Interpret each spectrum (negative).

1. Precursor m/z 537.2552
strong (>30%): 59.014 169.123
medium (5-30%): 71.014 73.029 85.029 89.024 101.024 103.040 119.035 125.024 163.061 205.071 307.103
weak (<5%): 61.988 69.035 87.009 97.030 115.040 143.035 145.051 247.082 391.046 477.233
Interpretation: Composition C24H41O13-; not identified further. Energy setting: 27.5.
Peak formulas, by exact mass: 59.014 = C2H3O2-; 71.014 = C3H3O2-; 73.029 = C3H5O2-; 85.029 = C4H5O2-; 89.024 = C3H5O3-; 101.024 = C4H5O3-; 103.040 = C4H7O3-; 119.035 = C4H7O4-; 125.024 = C6H5O3-; 163.061 = C6H11O5-; 169.123 = C10H17O2-; 205.071 = C8H13O6-; 307.103 = C12H19O9-; 477.233 = C22H37O11- (loss of C2H4O2)

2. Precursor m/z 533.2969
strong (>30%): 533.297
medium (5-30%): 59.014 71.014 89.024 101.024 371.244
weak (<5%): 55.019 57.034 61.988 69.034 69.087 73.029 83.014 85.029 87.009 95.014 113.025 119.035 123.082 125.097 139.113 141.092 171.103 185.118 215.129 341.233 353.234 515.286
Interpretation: Likely formula C26H46O11 ([M-H]-, ion C26H45O11-). Energy setting: 27.5.
Peak formulas, by exact mass: 59.014 = C2H3O2-; 71.014 = C3H3O2-; 73.029 = C3H5O2-; 83.014 = C4H3O2-; 85.029 = C4H5O2-; 89.024 = C3H5O3-; 101.024 = C4H5O3-; 113.025 = C5H5O3-; 119.035 = C4H7O4-; 125.097 = C8H13O-; 171.103 = C9H15O3-; 185.118 = C10H17O3-; 215.129 = C11H19O4-; 341.233 = C19H33O5-; 353.234 = C20H33O5-; 371.244 = C20H35O6-; 515.286 = C26H43O10- (loss of H2O); 533.297 = C26H45O11- precursor

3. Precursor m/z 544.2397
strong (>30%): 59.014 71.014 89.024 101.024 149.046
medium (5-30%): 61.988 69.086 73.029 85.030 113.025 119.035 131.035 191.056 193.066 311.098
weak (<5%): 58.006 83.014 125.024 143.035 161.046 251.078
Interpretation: Ion formula probably C25H38NO12-. Energy setting: 27.5.
Peak formulas, by exact mass: 59.014 = C2H3O2-; 71.014 = C3H3O2-; 73.029 = C3H5O2-; 85.030 = C4H5O2-; 89.024 = C3H5O3-; 101.024 = C4H5O3-; 113.025 = C5H5O3-; 119.035 = C4H7O4-; 131.035 = C5H7O4-; 149.046 = C5H9O5-; 191.056 = C7H11O6-; 193.066 = C14H9O-; 311.098 = C11H19O10-

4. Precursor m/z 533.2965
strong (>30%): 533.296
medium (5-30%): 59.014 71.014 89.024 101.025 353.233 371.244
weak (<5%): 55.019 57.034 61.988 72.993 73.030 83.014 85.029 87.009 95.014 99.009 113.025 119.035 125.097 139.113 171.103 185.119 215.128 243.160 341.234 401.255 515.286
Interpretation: Likely formula C26H46O11 ([M-H]-, ion C26H45O11-). Energy setting: 27.5.
Peak formulas, by exact mass: 57.034 = C3H5O-; 59.014 = C2H3O2-; 71.014 = C3H3O2-; 73.030 = C3H5O2-; 83.014 = C4H3O2-; 85.029 = C4H5O2-; 89.024 = C3H5O3-; 101.025 = C4H5O3-; 113.025 = C5H5O3-; 119.035 = C4H7O4-; 125.097 = C8H13O-; 171.103 = C9H15O3-; 185.119 = C10H17O3-; 341.234 = C19H33O5-; 353.233 = C20H33O5-; 371.244 = C20H35O6-; 515.286 = C26H43O10- (loss of H2O); 533.296 = C26H45O11- precursor

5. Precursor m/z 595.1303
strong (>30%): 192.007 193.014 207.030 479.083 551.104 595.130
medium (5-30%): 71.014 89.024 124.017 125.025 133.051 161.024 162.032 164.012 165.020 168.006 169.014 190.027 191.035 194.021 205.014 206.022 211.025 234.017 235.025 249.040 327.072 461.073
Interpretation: Likely formula C26H28O16 ([M-H]-, ion C26H27O16-). Energy setting: 27.5.
Peak formulas, by exact mass: 71.014 = C3H3O2-; 89.024 = C3H5O3-; 124.017 = C6H4O3-•; 125.025 = C6H5O3-; 133.051 = C5H9O4-; 161.024 = C9H5O3-; 165.020 = C8H5O4-; 168.006 = C7H4O5-•; 169.014 = C7H5O5-; 190.027 = C10H6O4-•; 191.035 = C10H7O4-; 193.014 = C9H5O5-; 206.022 = C10H6O5-•; 207.030 = C10H7O5-; 211.025 = C9H7O6-; 234.017 = C11H6O6-•; 235.025 = C11H7O6-; 249.040 = C12H9O6-; 327.072 = C14H15O9-; 461.073 = C21H17O12-; 479.083 = C21H19O13-; 551.104 = C24H23O15- (loss of C2H4O); 595.130 = C26H27O16- precursor

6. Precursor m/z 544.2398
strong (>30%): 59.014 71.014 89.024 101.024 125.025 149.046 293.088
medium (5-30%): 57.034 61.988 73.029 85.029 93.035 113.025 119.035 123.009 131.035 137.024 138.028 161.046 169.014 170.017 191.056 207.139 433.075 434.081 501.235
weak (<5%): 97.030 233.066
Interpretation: Ion formula probably C25H38NO12-. Energy setting: 27.5.
Peak formulas, by exact mass: 57.034 = C3H5O-; 59.014 = C2H3O2-; 71.014 = C3H3O2-; 73.029 = C3H5O2-; 85.029 = C4H5O2-; 89.024 = C3H5O3-; 93.035 = C6H5O-; 97.030 = C5H5O2-; 101.024 = C4H5O3-; 113.025 = C5H5O3-; 119.035 = C4H7O4-; 125.025 = C6H5O3-; 131.035 = C5H7O4-; 137.024 = C7H5O3-; 149.046 = C5H9O5-; 161.046 = C6H9O5-; 169.014 = C7H5O5-; 191.056 = C7H11O6-; 207.139 = C13H19O2-; 233.066 = C9H13O7-; 293.088 = C11H17O9-; 501.235 = C24H37O11- (loss of HNCO)

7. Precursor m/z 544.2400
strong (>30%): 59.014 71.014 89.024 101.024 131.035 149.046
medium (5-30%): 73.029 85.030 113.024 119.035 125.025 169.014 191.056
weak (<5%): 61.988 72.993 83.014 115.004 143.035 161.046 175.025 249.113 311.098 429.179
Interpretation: Ion formula probably C25H38NO12-. Energy setting: 27.5.
Peak formulas, by exact mass: 59.014 = C2H3O2-; 71.014 = C3H3O2-; 73.029 = C3H5O2-; 85.030 = C4H5O2-; 89.024 = C3H5O3-; 101.024 = C4H5O3-; 113.024 = C5H5O3-; 119.035 = C4H7O4-; 125.025 = C6H5O3-; 131.035 = C5H7O4-; 149.046 = C5H9O5-; 169.014 = C7H5O5-; 191.056 = C7H11O6-

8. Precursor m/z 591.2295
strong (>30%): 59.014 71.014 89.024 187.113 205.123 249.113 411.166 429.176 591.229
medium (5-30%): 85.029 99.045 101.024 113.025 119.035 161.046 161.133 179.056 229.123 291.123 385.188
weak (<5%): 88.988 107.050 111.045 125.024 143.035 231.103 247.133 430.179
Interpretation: Composition C26H39O15-; not identified further. Energy setting: 27.5.
Peak formulas, by exact mass: 59.014 = C2H3O2-; 71.014 = C3H3O2-; 85.029 = C4H5O2-; 89.024 = C3H5O3-; 99.045 = C5H7O2-; 101.024 = C4H5O3-; 113.025 = C5H5O3-; 119.035 = C4H7O4-; 161.046 = C6H9O5-; 161.133 = C12H17-; 179.056 = C6H11O6-; 187.113 = C13H15O-; 205.123 = C13H17O2-; 229.123 = C15H17O2-; 249.113 = C14H17O4-; 291.123 = C16H19O5-; 385.188 = C19H29O8-; 411.166 = C20H27O9-; 429.176 = C20H29O10-; 591.229 = C26H39O15- precursor

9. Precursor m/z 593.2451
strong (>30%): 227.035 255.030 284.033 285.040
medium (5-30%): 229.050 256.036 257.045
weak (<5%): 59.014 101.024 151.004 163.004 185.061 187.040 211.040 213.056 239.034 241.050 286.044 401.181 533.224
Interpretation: The ion is best explained as C26H41O15-. Energy setting: 27.5.
Peak formulas, by exact mass: 227.035 = C13H7O4-; 229.050 = C13H9O4-; 257.045 = C14H9O5-; 284.033 = C15H8O6-•; 285.040 = C15H9O6-; 533.224 = C24H37O13- (loss of C2H4O2)

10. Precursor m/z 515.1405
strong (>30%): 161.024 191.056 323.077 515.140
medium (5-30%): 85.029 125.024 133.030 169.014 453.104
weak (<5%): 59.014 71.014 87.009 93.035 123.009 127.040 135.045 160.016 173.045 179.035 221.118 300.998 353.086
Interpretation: Composition C22H27O14-; not identified further. Energy setting: 27.5.
Peak formulas, by exact mass: 85.029 = C4H5O2-; 93.035 = C6H5O-; 125.024 = C6H5O3-; 133.030 = C8H5O2-; 161.024 = C9H5O3-; 169.014 = C7H5O5-; 191.056 = C7H11O6-; 323.077 = C15H15O8-; 453.104 = C20H21O12- (loss of C2H6O2); 515.140 = C22H27O14- precursor

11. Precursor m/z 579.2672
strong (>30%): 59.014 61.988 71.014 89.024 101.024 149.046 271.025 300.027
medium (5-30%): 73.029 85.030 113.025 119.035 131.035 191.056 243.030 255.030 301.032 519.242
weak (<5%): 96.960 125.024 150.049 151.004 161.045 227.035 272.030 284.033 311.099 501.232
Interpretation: Composition C26H43O14-; not identified further. Energy setting: 27.5.
Peak formulas, by exact mass: 59.014 = C2H3O2-; 71.014 = C3H3O2-; 73.029 = C3H5O2-; 85.030 = C4H5O2-; 89.024 = C3H5O3-; 101.024 = C4H5O3-; 113.025 = C5H5O3-; 119.035 = C4H7O4-; 125.024 = C6H5O3-; 131.035 = C5H7O4-; 149.046 = C5H9O5-; 161.045 = C6H9O5-; 191.056 = C7H11O6-; 243.030 = C13H7O5-; 300.027 = C15H8O7-•; 311.099 = C11H19O10-

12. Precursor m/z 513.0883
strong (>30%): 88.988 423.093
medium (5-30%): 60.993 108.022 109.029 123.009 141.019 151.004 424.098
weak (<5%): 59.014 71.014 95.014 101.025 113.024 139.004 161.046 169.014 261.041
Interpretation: C21H21O15- fits the precursor and fragments; [M-H]- of C21H22O15. Structure not assigned. Energy setting: 27.5.
Peak formulas, by exact mass: 60.993 = CHO3-; 88.988 = C2HO4-; 108.022 = C6H4O2-•; 109.029 = C6H5O2-; 141.019 = C6H5O4-; 261.041 = C13H9O6-; 423.093 = C19H19O11- (loss of C2H2O4)

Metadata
Species named by the depositors: Bergenia purpurascens
MS platform: Q Exactive
Dataset: Reference metabolome of Bergenia purpurascens, several tissues, redundant spectra removed
